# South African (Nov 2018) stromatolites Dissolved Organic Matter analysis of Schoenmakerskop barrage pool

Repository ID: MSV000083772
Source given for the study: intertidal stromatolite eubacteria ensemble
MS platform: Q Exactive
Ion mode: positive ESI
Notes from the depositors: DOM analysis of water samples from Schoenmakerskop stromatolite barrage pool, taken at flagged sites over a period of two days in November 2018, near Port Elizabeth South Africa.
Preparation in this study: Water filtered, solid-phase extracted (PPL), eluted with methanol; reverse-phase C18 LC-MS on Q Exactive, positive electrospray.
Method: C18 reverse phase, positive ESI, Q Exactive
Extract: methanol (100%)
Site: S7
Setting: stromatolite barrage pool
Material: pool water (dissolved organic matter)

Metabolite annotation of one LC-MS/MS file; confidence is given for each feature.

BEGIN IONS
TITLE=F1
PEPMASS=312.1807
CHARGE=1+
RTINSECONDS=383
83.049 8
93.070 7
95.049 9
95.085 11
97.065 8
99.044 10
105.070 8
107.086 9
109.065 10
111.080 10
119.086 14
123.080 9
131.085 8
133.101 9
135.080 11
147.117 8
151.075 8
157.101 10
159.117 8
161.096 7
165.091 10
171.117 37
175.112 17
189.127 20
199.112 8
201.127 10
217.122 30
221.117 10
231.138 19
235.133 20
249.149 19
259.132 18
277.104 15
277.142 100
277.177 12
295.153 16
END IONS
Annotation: Fragment formulas: 277.142 C16H21O4+, 217.122 C14H17O2+, 189.127 C13H17O+, 171.117 C13H15+. The ion is C16H26NO5+.

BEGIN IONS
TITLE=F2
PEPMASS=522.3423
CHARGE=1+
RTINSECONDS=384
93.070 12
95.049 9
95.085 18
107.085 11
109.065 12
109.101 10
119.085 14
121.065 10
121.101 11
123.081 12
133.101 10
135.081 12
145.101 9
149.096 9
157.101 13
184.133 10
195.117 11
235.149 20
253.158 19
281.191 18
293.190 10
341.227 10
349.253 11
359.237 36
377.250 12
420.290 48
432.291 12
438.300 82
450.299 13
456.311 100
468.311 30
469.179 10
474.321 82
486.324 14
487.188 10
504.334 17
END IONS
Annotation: The ion is C29H48NO7+.

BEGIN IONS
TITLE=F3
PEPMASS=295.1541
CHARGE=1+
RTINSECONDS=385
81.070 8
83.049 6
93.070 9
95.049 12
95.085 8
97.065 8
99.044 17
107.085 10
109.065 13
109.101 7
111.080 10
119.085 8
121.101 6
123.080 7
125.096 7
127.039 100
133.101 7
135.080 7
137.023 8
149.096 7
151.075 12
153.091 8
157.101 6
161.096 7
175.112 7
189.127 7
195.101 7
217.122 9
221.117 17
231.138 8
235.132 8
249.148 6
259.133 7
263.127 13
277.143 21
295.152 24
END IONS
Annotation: Fragment formulas: 277.143 C16H21O4+, 221.117 C13H17O3+, 127.039 C6H7O3+, 99.044 C5H7O2+. The ion is C16H23O5+.

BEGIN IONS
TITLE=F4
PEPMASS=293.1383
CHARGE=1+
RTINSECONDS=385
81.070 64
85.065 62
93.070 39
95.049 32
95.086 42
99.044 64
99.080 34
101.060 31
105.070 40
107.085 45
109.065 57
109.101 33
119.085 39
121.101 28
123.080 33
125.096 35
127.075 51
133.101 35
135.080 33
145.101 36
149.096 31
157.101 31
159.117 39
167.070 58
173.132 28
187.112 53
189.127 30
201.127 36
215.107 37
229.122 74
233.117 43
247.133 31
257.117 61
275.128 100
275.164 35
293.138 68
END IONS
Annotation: Fragments: 275.128 C16H19O4+, 229.122 C15H17O2+, 99.044 C5H7O2+, 81.070 C6H9+. The ion is C16H21O5+.

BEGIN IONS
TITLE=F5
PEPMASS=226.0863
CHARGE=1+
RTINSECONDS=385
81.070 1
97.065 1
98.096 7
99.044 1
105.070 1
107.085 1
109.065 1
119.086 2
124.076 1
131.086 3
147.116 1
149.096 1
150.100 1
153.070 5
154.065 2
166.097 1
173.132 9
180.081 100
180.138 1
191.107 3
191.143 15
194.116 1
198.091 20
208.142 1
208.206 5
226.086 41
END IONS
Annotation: Ion C14H12NO2+, likely [M+H]+ of C14H11NO2; structure open.
Ranked candidates for C14H11NO2 [M+H]+: 6-[(E)-2-phenylethenyl]pyridine-2-carboxylic acid, O=C(O)c1cccc(C=Cc2ccccc2)n1: 43%; 5-[(E)-2-phenylethenyl]pyridine-2-carboxylic acid, O=C(O)c1ccc(C=Cc2ccccc2)cn1: 5%; something else: 52%

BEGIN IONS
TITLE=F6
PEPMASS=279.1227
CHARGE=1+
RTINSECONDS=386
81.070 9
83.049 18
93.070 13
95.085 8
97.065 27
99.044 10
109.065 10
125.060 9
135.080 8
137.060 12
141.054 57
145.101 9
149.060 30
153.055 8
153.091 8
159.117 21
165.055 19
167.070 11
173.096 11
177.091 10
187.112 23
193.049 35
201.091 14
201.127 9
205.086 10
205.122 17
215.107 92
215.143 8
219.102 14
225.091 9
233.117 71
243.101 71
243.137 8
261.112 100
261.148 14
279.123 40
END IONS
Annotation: The ion is C15H19O5+.

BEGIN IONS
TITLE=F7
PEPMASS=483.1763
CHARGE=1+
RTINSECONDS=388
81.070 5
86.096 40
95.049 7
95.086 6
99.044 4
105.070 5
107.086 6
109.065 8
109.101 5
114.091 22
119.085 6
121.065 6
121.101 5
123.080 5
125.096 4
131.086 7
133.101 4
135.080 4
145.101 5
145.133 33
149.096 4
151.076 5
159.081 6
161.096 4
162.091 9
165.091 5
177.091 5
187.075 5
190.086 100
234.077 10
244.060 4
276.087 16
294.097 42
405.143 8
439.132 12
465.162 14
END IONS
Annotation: Fragment formulas: 294.097 C14H16NO6+, 276.087 C14H14NO5+, 190.086 C11H12NO2+, 145.133 C7H17N2O+, 114.091 C6H12NO+, 86.096 C5H12N+. Ion C25H27N2O8+, likely [M+H]+ of C25H26N2O8; structure open.

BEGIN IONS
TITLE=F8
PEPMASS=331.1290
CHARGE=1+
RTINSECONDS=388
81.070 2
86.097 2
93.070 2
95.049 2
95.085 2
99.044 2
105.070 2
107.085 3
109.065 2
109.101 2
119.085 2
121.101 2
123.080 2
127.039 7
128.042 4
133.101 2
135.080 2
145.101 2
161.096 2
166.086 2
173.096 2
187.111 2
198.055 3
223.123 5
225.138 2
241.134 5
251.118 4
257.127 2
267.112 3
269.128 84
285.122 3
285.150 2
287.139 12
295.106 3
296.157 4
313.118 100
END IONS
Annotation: Fragments: 313.118 C17H17N2O4+, 287.139 C16H19N2O3+, 269.128 C16H17N2O2+, 241.134 C15H17N2O+, 223.123 C15H15N2+, 127.039 C6H7O3+. The ion is C17H19N2O5+.

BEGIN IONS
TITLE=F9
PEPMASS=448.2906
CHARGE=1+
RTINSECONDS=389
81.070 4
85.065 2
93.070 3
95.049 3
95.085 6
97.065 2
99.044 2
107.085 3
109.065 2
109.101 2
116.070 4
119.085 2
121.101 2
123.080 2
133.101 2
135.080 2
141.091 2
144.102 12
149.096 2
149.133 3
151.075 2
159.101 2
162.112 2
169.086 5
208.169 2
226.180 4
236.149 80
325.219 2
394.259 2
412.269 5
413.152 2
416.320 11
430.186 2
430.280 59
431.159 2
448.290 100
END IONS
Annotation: Fragments: 430.280 C22H40NO7+, 236.149 C10H22NO5+, 144.102 C7H14NO2+, 95.085 C7H11+. Ion C22H42NO8+, likely [M+H]+ of C22H41NO8; structure open.

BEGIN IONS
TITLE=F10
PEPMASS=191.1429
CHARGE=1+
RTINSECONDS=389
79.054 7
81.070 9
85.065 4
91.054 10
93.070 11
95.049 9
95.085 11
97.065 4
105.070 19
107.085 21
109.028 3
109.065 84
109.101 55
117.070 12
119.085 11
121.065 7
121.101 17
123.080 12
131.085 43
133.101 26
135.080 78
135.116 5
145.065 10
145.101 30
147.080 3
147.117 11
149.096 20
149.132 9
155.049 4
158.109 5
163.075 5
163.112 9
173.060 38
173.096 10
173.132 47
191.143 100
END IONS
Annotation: Assigned ions: 173.132 C13H17+, 109.101 C8H13+, 109.065 C7H9O+. The ion is C13H19O+.

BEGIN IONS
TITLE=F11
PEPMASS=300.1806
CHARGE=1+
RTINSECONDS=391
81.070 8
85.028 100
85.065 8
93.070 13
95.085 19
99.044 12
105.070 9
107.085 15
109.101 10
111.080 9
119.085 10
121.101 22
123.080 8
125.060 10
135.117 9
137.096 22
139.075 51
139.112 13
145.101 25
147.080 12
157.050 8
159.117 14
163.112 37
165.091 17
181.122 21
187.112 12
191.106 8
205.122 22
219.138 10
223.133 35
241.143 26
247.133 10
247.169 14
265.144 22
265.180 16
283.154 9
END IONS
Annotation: Peaks explained: 223.133 C13H19O3+, 163.112 C11H15O+, 139.075 C8H11O2+, 85.028 C4H5O2+. The ion is C15H26NO5+.

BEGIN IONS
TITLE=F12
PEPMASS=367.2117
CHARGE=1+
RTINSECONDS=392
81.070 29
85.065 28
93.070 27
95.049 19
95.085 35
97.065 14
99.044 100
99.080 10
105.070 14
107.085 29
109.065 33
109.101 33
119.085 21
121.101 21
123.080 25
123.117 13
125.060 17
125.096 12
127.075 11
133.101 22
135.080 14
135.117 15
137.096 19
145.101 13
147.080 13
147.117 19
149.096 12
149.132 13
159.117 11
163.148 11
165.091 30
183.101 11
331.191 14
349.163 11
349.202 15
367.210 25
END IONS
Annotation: Main product ions: 99.044 C5H7O2+, 95.085 C7H11+. The ion is C20H31O6+.

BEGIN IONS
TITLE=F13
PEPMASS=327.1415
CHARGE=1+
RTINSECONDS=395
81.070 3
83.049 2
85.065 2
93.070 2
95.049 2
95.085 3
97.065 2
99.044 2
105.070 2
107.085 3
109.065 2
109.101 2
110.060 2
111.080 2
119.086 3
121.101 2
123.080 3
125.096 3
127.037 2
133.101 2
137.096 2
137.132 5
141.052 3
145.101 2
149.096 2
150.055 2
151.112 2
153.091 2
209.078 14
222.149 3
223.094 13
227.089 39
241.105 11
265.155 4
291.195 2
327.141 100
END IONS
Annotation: Assigned ions: 241.105 C10H18NaO5+, 227.089 C9H16NaO5+, 223.094 C10H16NaO4+, 209.078 C9H14NaO4+, 137.132 C10H17+, 95.085 C7H11+. Ion C14H24NaO7+, likely [M+Na]+ of C14H24O7; structure open.

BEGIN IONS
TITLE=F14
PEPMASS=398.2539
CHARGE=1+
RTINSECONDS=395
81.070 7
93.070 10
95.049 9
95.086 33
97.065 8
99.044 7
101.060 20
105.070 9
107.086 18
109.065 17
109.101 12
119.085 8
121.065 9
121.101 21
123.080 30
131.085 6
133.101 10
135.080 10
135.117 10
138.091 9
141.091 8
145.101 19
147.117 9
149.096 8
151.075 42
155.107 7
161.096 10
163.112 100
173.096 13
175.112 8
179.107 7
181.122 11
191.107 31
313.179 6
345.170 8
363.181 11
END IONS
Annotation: Ion C21H36NO6+, likely [M+NH4]+ of C21H32O6; structure open.

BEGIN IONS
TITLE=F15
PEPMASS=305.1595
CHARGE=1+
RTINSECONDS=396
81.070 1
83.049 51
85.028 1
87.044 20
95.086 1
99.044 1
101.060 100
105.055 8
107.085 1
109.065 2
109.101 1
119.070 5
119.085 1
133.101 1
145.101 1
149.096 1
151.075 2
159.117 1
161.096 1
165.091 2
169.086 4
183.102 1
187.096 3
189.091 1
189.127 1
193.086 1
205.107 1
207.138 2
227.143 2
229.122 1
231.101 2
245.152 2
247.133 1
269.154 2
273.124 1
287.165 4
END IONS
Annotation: Peaks explained: 105.055 C4H9O3+, 101.060 C5H9O2+, 87.044 C4H7O2+, 83.049 C5H7O+. Ion C14H25O7+, likely [M+H]+ of C14H24O7; structure open.

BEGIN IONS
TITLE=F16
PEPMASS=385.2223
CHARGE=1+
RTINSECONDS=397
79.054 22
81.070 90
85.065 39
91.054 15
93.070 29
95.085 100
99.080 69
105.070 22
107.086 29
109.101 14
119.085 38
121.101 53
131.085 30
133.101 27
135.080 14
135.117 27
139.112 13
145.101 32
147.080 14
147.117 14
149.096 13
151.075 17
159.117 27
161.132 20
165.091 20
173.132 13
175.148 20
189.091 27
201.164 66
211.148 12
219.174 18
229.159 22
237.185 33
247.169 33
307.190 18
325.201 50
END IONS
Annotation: Assigned ions: 201.164 C15H21+, 99.080 C6H11O+, 95.085 C7H11+, 81.070 C6H9+. The ion is C20H33O7+.

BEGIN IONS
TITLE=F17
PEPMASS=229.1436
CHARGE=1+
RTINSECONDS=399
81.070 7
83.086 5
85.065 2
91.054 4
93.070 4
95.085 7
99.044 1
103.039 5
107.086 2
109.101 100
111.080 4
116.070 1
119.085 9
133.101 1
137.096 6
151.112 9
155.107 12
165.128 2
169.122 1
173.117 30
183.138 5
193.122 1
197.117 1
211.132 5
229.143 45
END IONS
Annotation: Fragments: 173.117 C9H17O3+, 155.107 C9H15O2+, 151.112 C10H15O+, 119.085 C9H11+, 109.101 C8H13+, 81.070 C6H9+. Ion C12H21O4+, likely [M+H]+ of C12H20O4; structure open.

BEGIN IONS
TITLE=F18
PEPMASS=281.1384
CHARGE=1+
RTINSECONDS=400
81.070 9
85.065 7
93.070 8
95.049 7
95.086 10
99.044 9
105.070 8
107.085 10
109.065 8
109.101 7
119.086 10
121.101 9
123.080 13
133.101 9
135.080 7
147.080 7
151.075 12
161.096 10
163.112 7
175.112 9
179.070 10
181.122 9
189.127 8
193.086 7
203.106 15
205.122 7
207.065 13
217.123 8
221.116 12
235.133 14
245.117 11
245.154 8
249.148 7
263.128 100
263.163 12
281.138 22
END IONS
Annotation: Assigned ions: 263.128 C15H19O4+, 245.117 C15H17O3+, 235.133 C14H19O3+, 207.065 C11H11O4+, 203.106 C13H15O2+, 151.075 C9H11O2+. Ion C15H21O5+, likely [M+H]+ of C15H20O5; structure open.
